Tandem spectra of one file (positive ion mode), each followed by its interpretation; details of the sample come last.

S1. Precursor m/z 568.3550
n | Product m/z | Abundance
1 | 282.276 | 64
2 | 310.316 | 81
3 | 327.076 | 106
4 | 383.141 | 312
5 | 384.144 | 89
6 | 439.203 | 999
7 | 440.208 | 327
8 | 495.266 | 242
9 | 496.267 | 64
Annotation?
C34H51NO4P+; most likely C34H47O4P as [M+NH4]+. No structure assigned. Class: Organic phosphoric acids and derivatives. Estimated probability 0.92. Elutes at 10.0 min.
Chance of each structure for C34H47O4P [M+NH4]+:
  bis(2,4-ditert-butylphenyl) phenyl phosphate, CC(C)(C)c1ccc(OP(=O)(Oc2ccccc2)Oc2ccc(C(C)(C)C)cc2C(C)(C)C)c(C(C)(C)C)c1, p=0.10
  none of these, p=0.90

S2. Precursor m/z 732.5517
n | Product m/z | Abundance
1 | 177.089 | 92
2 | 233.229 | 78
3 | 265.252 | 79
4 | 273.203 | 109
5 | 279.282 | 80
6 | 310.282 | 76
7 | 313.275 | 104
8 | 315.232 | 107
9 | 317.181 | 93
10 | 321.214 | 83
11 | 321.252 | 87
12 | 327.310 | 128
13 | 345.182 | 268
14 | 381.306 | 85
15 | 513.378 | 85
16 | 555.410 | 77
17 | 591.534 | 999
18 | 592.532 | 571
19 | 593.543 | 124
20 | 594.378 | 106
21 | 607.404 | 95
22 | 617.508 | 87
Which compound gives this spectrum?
The ion is C40H79NO8P+. Class: Glycerophospholipids. Estimated probability 0.99. Elutes at 10.5 min.

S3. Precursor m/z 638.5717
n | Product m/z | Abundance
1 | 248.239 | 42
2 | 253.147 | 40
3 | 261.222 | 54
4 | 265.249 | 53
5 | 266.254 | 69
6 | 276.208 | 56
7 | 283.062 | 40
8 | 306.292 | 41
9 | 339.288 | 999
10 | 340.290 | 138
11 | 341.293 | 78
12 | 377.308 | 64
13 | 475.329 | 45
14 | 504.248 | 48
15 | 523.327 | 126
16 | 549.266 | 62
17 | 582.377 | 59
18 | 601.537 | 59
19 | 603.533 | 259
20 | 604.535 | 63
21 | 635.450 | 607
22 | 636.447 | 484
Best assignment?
Lipid: DG 18:1_18:1 (C39H72O5, [M+NH4]+). Chain lengths come from the fragments; sn-positions and double-bond positions are open. Elutes at 10.2 min.

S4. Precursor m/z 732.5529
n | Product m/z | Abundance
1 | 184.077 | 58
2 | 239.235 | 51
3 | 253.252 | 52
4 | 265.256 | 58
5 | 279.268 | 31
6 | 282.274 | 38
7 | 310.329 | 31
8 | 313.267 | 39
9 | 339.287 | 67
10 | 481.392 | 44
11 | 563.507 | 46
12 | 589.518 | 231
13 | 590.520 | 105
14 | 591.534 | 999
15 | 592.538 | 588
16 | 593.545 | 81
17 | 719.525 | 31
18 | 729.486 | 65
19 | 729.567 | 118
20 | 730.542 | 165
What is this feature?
Precursor ion composition C40H79NO8P+; no structure assigned. Elutes at 9.9 min.

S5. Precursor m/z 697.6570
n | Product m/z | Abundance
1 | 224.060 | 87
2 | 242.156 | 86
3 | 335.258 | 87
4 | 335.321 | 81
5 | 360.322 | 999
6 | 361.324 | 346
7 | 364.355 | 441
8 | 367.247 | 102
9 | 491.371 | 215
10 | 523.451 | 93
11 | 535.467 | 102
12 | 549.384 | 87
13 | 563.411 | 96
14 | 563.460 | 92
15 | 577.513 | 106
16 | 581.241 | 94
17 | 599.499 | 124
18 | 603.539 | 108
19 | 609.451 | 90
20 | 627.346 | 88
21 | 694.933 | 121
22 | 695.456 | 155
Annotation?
The ion is C44H86N2NaO2+. This ion alone may not settle the call. Estimated probability 0.98. Elutes at 9.3 min.

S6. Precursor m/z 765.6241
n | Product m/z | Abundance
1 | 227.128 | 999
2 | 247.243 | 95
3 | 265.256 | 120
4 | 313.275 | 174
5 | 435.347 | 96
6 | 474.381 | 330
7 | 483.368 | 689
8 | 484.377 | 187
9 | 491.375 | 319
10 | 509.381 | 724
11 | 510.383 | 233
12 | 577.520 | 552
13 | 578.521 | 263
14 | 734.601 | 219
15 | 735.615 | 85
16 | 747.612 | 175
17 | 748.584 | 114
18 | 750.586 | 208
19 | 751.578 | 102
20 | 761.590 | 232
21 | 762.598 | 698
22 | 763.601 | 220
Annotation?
The ion is C46H85O8+. Estimated probability 0.93. Elutes at 10.6 min.

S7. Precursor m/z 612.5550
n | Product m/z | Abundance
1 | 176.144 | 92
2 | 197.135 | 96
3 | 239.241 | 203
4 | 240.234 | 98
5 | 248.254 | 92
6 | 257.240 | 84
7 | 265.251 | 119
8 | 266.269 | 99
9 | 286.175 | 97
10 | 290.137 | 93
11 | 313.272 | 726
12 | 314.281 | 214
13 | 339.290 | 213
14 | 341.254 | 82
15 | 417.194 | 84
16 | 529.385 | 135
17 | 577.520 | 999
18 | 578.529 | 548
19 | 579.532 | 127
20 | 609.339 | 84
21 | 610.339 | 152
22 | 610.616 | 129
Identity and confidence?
DG 16:0_18:1, C37H70O5, [M+NH4]+; diacylglycerol by its class-specific fragments. Chain lengths come from the fragments; sn-positions and double-bond positions are open. Elutes at 9.7 min.

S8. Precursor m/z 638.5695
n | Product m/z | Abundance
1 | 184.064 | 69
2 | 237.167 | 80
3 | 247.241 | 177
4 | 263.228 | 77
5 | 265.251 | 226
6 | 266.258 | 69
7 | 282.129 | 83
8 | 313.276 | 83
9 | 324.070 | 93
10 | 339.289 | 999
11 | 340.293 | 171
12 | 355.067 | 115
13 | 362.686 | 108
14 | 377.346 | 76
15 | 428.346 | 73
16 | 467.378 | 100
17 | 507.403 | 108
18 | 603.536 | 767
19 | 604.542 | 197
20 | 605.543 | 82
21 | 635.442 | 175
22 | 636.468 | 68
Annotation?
DG 18:1_18:1, C39H72O5, [M+NH4]+; diacylglycerol by its class-specific fragments. Elutes at 9.9 min.

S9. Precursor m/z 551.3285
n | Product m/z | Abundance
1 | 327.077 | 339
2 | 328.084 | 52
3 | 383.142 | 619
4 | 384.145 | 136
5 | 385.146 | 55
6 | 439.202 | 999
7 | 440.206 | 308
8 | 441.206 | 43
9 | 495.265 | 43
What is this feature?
C34H48O4P+; most likely C34H47O4P as [M+H]+. No structure assigned. Class: Organic phosphoric acids and derivatives. Estimated probability 0.96. Elutes at 10.0 min.
Chance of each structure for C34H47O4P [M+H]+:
  bis(2,4-ditert-butylphenyl) phenyl phosphate, CC(C)(C)c1ccc(OP(=O)(Oc2ccccc2)Oc2ccc(C(C)(C)C)cc2C(C)(C)C)c(C(C)(C)C)c1, p=0.21
  CC(C)(C)c1ccc(OP(=O)(Oc2ccc(C(C)(C)C)cc2)Oc2ccc(C(C)(C)C)cc2C(C)(C)C)cc1 (in silico), p=0.03
  none of these, p=0.76

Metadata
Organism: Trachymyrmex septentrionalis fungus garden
Mass spectrometer: maXis
This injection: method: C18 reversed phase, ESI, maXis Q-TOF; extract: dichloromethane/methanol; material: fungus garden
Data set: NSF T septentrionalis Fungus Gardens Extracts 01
